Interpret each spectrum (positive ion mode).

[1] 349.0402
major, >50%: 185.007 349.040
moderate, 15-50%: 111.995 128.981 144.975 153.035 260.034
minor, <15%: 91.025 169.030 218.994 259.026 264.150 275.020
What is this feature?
Unknown. Retention 8.8 min.

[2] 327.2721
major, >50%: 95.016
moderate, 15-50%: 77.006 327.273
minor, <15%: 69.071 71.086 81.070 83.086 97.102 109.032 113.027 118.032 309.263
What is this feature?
No confident match or formula. Retention 11.5 min.

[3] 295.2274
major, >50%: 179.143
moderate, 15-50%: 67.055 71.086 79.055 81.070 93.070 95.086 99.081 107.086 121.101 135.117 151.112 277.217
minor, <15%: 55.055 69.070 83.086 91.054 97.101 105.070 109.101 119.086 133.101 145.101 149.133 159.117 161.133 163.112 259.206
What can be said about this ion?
Lipid FA 18:3;O (C18H30O3, [M+H]+), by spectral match. Retention 11.1 min.
Assigned peaks: 55.055 C4H7+; 67.055 C5H7+; 69.070 C5H9+; 71.086 C5H11+; 79.055 C6H7+; 81.070 C6H9+; 83.086 C6H11+; 91.054 C7H7+; 93.070 C7H9+; 95.086 C7H11+; 97.101 C7H13+ (C11H18O3 lost); 99.081 C6H11O+ (C12H20O2 lost); 105.070 C8H9+ (C10H22O3 lost); 107.086 C8H11+ (C10H20O3 lost); 109.101 C8H13+ (C10H18O3 lost); 119.086 C9H11+ (C9H20O3 lost); 121.101 C9H13+ (C9H18O3 lost); 133.101 C10H13+ (C8H18O3 lost); 135.117 C10H15+ (C8H16O3 lost); 145.101 C11H13+ (C7H18O3 lost); 149.133 C11H17+ (C7H14O3 lost); 151.112 C10H15O+ (C8H16O2 lost); 159.117 C12H15+ (C6H16O3 lost); 161.133 C12H17+ (C6H14O3 lost); 163.112 C11H15O+ (C7H16O2 lost); 179.143 C12H19O+ (C6H12O2 lost); 277.217 C18H29O2+ (H2O lost)

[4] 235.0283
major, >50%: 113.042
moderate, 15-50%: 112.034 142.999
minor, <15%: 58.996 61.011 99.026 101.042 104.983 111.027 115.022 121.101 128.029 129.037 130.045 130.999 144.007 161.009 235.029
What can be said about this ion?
The ion is C9H15OS3+. Retention 8.2 min.
Assigned peaks: 61.011 C2H5S+ (C7H10OS2 lost); 101.042 C5H9S+ (C4H6OS2 lost); 104.983 C3H5S2+ (C6H10OS lost); 111.027 C6H7S+ (C3H8OS2 lost); 113.042 C6H9S+ (C3H6OS2 lost); 129.037 C6H9OS+ (C3H6S2 lost); 142.999 C6H7S2+ (C3H8OS lost); 161.009 C6H9OS2+ (C3H6S lost); 235.029 C9H15OS3+ precursor
Possible structures for C9H14OS3 [M+H]+ (probability): Ajoene, C=CCSSC=CC[S+]([O-])CC=C, p=0.30; not listed, p=0.70

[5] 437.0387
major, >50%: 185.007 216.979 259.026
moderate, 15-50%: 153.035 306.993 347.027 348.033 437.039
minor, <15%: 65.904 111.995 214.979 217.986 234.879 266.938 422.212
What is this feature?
Unassigned. Retention 8.5 min.

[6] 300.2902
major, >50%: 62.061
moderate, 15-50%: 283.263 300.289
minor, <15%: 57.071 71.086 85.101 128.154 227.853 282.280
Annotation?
[M+H]+, C18H37NO2, C(CCCCCCCCCCCCCC)C(=O)NCCO, Palmitoylethanolamide [level 2] Shorthand NAE 16:0. The spectrum does not place double bonds or branches. Class: Carboximidic acids and derivatives. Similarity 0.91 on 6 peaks. Retention 11.7 min.
Assigned peaks: 57.071 C4H9+; 62.061 C2H8NO+; 71.086 C5H11+; 85.101 C6H13+; 282.280 C18H36NO+ (H2O lost); 283.263 C18H35O2+ (NH3 lost); 300.289 C18H38NO2+ precursor

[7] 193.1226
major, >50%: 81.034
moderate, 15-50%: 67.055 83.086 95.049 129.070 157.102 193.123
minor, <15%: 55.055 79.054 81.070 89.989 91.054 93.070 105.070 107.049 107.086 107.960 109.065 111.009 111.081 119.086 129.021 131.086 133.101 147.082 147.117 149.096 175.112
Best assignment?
The ion is C12H17O2+. Retention 8.7 min.
Assigned peaks: 55.055 C4H7+ (C8H10O2 lost); 67.055 C5H7+ (C7H10O2 lost); 79.054 C6H7+ (C6H10O2 lost); 81.034 C5H5O+ (C7H12O lost); 81.070 C6H9+ (C6H8O2 lost); 83.086 C6H11+ (C6H6O2 lost); 91.054 C7H7+ (C5H10O2 lost); 93.070 C7H9+ (C5H8O2 lost); 95.049 C6H7O+ (C6H10O lost); 105.070 C8H9+ (C4H8O2 lost); 107.049 C7H7O+ (C5H10O lost); 107.086 C8H11+ (C4H6O2 lost); 109.065 C7H9O+ (C5H8O lost); 111.081 C7H11O+ (C5H6O lost); 119.086 C9H11+ (C3H6O2 lost); 129.070 C10H9+ (C2H8O2 lost); 131.086 C10H11+ (C2H6O2 lost); 133.101 C10H13+ (C2H4O2 lost); 147.117 C11H15+ (CH2O2 lost); 149.096 C10H13O+ (C2H4O lost); 157.102 C12H13+ (2 H2O lost); 175.112 C12H15O+ (H2O lost); 193.123 C12H17O2+ precursor

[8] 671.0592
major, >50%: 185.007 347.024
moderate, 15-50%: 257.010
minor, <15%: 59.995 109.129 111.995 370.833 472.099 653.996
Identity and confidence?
Ion C22H14F3N8O14+; neutral C22H13F3N8O14, RDBE 19; structure open. Retention 8.9 min.

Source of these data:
Instrument: Q Exactive
Sample: extract: methanol-water 1:1; material: Onions; method: reverse phase C18, positive ESI, Q Exactive
Project: Burger ingredients common human diet
